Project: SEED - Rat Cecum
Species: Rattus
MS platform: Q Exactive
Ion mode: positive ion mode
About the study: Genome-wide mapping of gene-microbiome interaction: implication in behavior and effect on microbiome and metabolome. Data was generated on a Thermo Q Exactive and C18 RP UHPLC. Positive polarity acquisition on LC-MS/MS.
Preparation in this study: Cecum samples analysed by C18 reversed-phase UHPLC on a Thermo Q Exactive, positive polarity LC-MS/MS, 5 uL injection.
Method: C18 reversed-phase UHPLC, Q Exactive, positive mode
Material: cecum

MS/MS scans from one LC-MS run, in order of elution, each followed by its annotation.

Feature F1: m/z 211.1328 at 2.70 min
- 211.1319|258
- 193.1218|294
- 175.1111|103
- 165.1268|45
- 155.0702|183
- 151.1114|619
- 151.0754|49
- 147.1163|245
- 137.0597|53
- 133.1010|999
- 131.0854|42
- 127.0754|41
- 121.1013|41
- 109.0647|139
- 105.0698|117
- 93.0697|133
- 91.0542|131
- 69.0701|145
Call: Putatively Jasmonic acid (C12H18O3, [M+H]+): CCC=CCC1C(=O)CCC1CC(=O)O.
Fragment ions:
  211.1319 = C12H19O3+ (precursor)
  193.1218 = C12H17O2+ (H2O lost)
  175.1111 = C12H15O+ (2 H2O lost)
  165.1268 = C11H17O+ (CH2O2 lost)
  155.0702 = C8H11O3+ (*CC1C(=O)CCC1CC(=O)O)
  151.1114 = C10H15O+ (*C1CCC(=O)C1CC=CCC)
  151.0754 = C9H11O2+ (C3H8O lost)
  147.1163 = C11H15+ (CH2O2 + H2O lost)
  137.0597 = C8H9O2+ (C4H10O lost)
  133.1010 = C10H13+ (C2H6O3 lost)
  131.0854 = C10H11+ (C2H8O3 lost)
  127.0754 = C7H11O2+ (C5H8O lost)
  121.1013 = C9H13+ (C3H6O3 lost)
  109.0647 = C7H9O+ (C5H10O2 lost)
  105.0698 = C8H9+ (C4H10O3 lost)
  93.0697 = C7H9+ (C5H10O3 lost)
  91.0542 = C7H7+ (C5H12O3 lost)
  69.0701 = C5H9+ (*CC=CCC)

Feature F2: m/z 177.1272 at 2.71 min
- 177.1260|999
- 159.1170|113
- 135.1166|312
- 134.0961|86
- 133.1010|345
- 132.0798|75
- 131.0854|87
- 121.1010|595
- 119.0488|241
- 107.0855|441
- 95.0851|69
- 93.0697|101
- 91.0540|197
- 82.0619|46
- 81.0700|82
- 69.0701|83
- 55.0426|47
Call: Ion formula C12H17O+; adduct and structure open.
Fragment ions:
  177.1260 = C12H17O+ (precursor)
  159.1170 = C12H15+ (H2O lost)
  135.1166 = C10H15+ (C2H2O lost)
  133.1010 = C10H13+ (C2H4O lost)
  131.0854 = C10H11+ (C2H6O lost)
  121.1010 = C9H13+ (C3H4O lost)
  119.0488 = C8H7O+ (C4H10 lost)
  107.0855 = C8H11+ (C4H6O lost)
  95.0851 = C7H11+ (C5H6O lost)
  93.0697 = C7H9+ (C5H8O lost)
  91.0540 = C7H7+ (C5H10O lost)
  81.0700 = C6H9+ (C6H8O lost)
  69.0701 = C5H9+ (C7H8O lost)

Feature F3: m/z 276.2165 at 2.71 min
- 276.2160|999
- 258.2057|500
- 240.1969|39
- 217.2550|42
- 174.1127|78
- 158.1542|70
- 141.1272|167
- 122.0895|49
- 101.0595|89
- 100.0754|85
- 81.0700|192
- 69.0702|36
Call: Ion C14H30NO4+, likely [M+H]+ of C14H29NO4; structure open.
Fragment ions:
  276.2160 = C14H30NO4+ (precursor)
  258.2057 = C14H28NO3+ (H2O lost)
  174.1127 = C8H16NO3+ (C6H14O lost)
  158.1542 = C9H20NO+ (C5H10O3 lost)
  141.1272 = C9H17O+ (C5H13NO3 lost)
  101.0595 = C5H9O2+ (C9H21NO2 lost)
  100.0754 = C5H10NO+ (C9H20O3 lost)
  81.0700 = C6H9+ (C8H21NO4 lost)
  69.0702 = C5H9+

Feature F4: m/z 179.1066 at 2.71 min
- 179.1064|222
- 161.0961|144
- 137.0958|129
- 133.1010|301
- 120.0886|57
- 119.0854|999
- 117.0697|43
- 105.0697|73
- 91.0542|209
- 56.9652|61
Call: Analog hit: 3-hydroxy-4,6-nonadienoic acid | CCC=CC=CC(O)CC(=O)O | [M+H-H2O]+ | delta +26.0157 | +C2H2. Ion formula C11H15O2+. Reads as C2H2 more (two carbons and a double bond). Treat the relationship as a lead only.
Fragment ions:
  179.1064 = C11H15O2+ (precursor)
  161.0961 = C11H13O+ (H2O lost)
  137.0958 = C9H13O+ (C2H2O lost)
  133.1010 = C10H13+ (CH2O2 lost)
  119.0854 = C9H11+ (C2H4O2 lost)
  117.0697 = C9H9+ (C2H6O2 lost)
  105.0697 = C8H9+ (C3H6O2 lost)
  91.0542 = C7H7+ (C4H8O2 lost)

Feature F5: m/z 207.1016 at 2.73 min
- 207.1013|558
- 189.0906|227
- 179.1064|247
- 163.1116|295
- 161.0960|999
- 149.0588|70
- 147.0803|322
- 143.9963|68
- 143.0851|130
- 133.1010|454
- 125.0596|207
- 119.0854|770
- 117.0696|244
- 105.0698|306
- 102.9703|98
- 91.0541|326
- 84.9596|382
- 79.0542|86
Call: Ion formula C12H15O3+; adduct and structure open.
Chance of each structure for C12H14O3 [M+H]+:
  0.08 4-methyl-2-oxatricyclo[6.3.1.04,12]dodec-7-ene-3,9-dione, CC12CCC=C3C(=O)CCC(OC1=O)C32
  0.08 3a,4,5,6,9,10-hexahydro-1H-benzo[d][1]benzofuran-2,8-dione, O=C1C=C2CCCC3OC(=O)CC23CC1
  0.06 CC12CCC(=O)C1C1(C=CC(=O)O1)CC2
  0.78 not listed
Fragment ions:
  207.1013 = C12H15O3+ (precursor)
  189.0906 = C12H13O2+ (H2O lost)
  179.1064 = C11H15O2+ (CO lost)
  163.1116 = C11H15O+ (CO2 lost)
  161.0960 = C11H13O+ (CH2O2 lost)
  149.0588 = C9H9O2+ (C3H6O lost)
  147.0803 = C10H11O+ (C2H4O2 lost)
  143.0851 = C11H11+ (CH2O2 + H2O lost)
  133.1010 = C10H13+ (C2H2O3 lost)
  125.0596 = C7H9O2+ (C5H6O lost)
  119.0854 = C9H11+ (C3H4O3 lost)
  117.0696 = C9H9+ (C3H6O3 lost)
  105.0698 = C8H9+ (C4H6O3 lost)
  91.0541 = C7H7+ (C5H8O3 lost)
  79.0542 = C6H7+ (C6H8O3 lost)
